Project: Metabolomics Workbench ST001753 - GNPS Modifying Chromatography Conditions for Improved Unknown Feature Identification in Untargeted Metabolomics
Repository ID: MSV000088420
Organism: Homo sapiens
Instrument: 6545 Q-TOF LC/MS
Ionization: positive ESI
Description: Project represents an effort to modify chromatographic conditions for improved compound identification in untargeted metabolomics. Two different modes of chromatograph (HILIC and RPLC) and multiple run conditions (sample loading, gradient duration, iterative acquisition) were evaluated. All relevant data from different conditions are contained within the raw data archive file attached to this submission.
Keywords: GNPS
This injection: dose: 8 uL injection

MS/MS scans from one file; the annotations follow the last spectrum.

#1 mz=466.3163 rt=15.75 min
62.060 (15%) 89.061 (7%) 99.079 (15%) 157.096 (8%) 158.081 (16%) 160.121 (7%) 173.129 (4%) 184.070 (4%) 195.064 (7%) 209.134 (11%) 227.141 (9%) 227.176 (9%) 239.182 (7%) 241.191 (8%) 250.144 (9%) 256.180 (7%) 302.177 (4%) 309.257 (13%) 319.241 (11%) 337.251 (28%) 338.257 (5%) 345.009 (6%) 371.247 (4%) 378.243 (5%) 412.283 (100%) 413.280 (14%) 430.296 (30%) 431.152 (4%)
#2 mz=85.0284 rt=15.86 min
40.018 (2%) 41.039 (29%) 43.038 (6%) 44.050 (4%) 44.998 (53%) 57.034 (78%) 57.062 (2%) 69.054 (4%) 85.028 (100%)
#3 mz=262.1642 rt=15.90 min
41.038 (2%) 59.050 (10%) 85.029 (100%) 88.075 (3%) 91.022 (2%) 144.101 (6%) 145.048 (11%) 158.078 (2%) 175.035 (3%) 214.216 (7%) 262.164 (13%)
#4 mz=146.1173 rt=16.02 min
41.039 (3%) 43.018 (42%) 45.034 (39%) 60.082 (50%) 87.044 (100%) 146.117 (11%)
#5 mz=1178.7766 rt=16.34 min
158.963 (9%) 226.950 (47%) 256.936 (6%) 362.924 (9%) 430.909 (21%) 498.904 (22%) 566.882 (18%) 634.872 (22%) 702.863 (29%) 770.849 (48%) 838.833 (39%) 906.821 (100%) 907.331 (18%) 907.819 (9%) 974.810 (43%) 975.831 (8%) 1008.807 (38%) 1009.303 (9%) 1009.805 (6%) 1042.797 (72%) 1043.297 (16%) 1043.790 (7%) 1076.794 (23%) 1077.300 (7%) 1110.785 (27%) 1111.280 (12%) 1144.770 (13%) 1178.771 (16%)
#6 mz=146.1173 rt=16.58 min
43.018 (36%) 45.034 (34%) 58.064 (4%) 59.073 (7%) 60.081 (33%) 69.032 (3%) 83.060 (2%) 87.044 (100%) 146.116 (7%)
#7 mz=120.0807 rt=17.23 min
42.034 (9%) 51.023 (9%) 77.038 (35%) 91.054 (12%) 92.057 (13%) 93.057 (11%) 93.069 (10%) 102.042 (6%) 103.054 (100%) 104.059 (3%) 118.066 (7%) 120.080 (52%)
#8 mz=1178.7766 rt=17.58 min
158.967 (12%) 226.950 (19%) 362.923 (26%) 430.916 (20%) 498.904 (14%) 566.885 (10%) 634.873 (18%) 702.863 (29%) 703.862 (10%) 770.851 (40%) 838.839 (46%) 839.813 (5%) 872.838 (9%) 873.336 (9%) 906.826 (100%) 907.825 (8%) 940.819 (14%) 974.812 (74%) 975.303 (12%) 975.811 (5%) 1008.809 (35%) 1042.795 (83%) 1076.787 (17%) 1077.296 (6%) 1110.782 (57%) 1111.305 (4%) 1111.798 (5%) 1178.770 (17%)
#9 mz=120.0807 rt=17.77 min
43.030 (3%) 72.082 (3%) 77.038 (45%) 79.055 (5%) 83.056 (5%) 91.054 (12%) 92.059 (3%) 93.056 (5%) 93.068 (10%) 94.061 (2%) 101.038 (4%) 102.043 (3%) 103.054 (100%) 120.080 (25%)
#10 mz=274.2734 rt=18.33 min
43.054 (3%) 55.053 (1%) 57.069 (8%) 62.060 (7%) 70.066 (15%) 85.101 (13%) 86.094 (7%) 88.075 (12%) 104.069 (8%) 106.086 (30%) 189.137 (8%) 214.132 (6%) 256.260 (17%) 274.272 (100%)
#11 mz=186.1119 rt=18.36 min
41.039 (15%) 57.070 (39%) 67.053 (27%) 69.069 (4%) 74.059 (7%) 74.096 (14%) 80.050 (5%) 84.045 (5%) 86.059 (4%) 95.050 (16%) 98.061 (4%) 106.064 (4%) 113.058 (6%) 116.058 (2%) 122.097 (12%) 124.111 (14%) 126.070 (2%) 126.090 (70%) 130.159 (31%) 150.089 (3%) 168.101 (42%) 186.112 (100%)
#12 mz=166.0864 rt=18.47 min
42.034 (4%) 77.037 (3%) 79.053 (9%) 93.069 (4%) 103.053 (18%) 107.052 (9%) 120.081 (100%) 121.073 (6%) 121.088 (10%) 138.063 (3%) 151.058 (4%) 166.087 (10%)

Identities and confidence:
1 (466.3163): [M+H]+ of C26H43NO6: glycocholic acid, CC(CCC(=O)NCC(=O)O)C1CCC2C3C(O)CC4CC(O)CCC4(C)C3CC(O)C12C, or an isomer much like it. Likely class: Steroids and steroid derivatives.
Assigned peaks: 62.060 C2H8NO+ | 158.081 C7H12NO3+ | 195.064 C10H11O4+ | 250.144 C14H20NO3+ | 309.257 C23H33+ | 319.241 C24H31+ | 337.251 C24H33O+ | 378.243 C25H32NO2+ (CH12O4 lost) | 412.283 C26H38NO3+ (3 H2O lost) | 430.296 C26H40NO4+ (2 H2O lost)
Candidates for C26H43NO6 [M+H]+, with the chance of each: glycocholic acid, CC(CCC(=O)NCC(=O)O)C1CCC2C3C(O)CC4CC(O)CCC4(C)C3CC(O)C12C (0.17) | CC(CCC(=O)NCC(=O)O)C1CCC2C3(O)CCC4CC(O)CCC4(C)C3CC(O)C12C (0.12) | glycohyocholic acid, CC(CCC(=O)NCC(=O)O)C1CCC2C3C(O)C(O)C4CC(O)CCC4(C)C3CCC12C (0.05) | CC(CCC(=O)NCC(=O)O)C1CCC2C3CC(O)C4(O)CC(O)CCC4(C)C3CCC12C (0.04) | CC(CCC(=O)NCC(=O)O)C1CCC2C3CC(O)C4C(O)CCCC4(C)C3CC(O)C12C (0.04) | something else (0.58)
2 (85.0284): The ion is C4H5O2+. This ion alone may not settle the call.
Assigned peaks: 41.039 C3H5+ (CO2 lost) | 44.998 CHO2+ (C3H4 lost) | 57.034 C3H5O+ (CO lost) | 85.028 precursor
3 (262.1642): [M+H]+ of CAR 5:0;O, C12H23NO5 (rule-based lipid annotation).
Assigned peaks: 59.050 C3H7O+ | 85.029 C4H5O2+ | 145.048 C6H9O4+ | 262.164 precursor
4 (146.1173): Ion C7H16NO2+, likely [M]+ of C7H16NO2; structure open.
Assigned peaks: 43.018 C2H3O+ | 45.034 C2H5O+ | 60.082 C3H10N+ (C4H6O2 lost) | 87.044 C4H7O2+ (C3H9N lost) | 146.117 precursor
Candidates for C7H16NO2 [M]+, with the chance of each: Deoxycarnitine, C[N+](C)(C)CCCC(=O)O (0.50) | Acetylcholine, CC(=O)OCC[N+](C)(C)C (0.10) | something else (0.40)
5 (1178.7766): Unknown.
6 (146.1173): Ion C7H16NO2+, likely [M]+ of C7H16NO2; structure open.
Assigned peaks: 43.018 C2H3O+ | 45.034 C2H5O+ | 60.081 C3H10N+ (C4H6O2 lost) | 87.044 C4H7O2+ (C3H9N lost) | 146.116 precursor
Candidates for C7H16NO2 [M]+, with the chance of each: Deoxycarnitine, C[N+](C)(C)CCCC(=O)O (0.50) | Acetylcholine, CC(=O)OCC[N+](C)(C)C (0.10) | something else (0.40)
7 (120.0807): The ion is C8H10N+.
Assigned peaks: 42.034 C2H4N+ (C6H6 lost) | 51.023 C4H3+ (C4H7N lost) | 77.038 C6H5+ (C2H5N lost) | 91.054 C7H7+ (CH3N lost) | 93.057 C6H7N+• | 93.069 C7H9+ (HCN lost) | 103.054 C8H7+ (NH3 lost) | 120.080 precursor
8 (1178.7766): Unknown.
9 (120.0807): The ion is C8H10N+.
Assigned peaks: 77.038 C6H5+ (C2H5N lost) | 79.055 C6H7+ (C2H3N lost) | 91.054 C7H7+ (CH3N lost) | 103.054 C8H7+ (NH3 lost) | 120.080 precursor
10 (274.2734): The ion is C16H36NO2+.
Assigned peaks: 43.054 C3H7+ | 55.053 C4H7+ | 57.069 C4H9+ | 85.101 C6H13+ | 274.272 precursor
11 (186.1119): The ion is C9H16NO3+.
Assigned peaks: 41.039 C3H5+ | 57.070 C4H9+ | 67.053 C5H7+ | 69.069 C5H9+ | 74.096 C4H12N+ | 80.050 C5H6N+ | 84.045 C4H6NO+ | 86.059 C4H8NO+ | 95.050 C6H7O+ (C3H9NO2 lost) | 106.064 C7H8N+ (C2H8O3 lost) | 122.097 C8H12N+ (CH2O2 + H2O lost) | 124.111 C8H14N+ (CH2O3 lost) | 126.090 C7H12NO+ (C2H4O2 lost) | 168.101 C9H14NO2+ (H2O lost) | 186.112 precursor
12 (166.0864): C9H11NO2, seen as [M+H]+. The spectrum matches Phenylalanine, NC(Cc1ccccc1)C(=O)O (MSI level 2). (Carboxylic acids and derivatives).
Assigned peaks: 79.053 C6H7+ (C3H5NO2 lost) | 93.069 C7H9+ (C2H3NO2 lost) | 120.081 C8H10N+ (CH2O2 lost) | 166.087 precursor
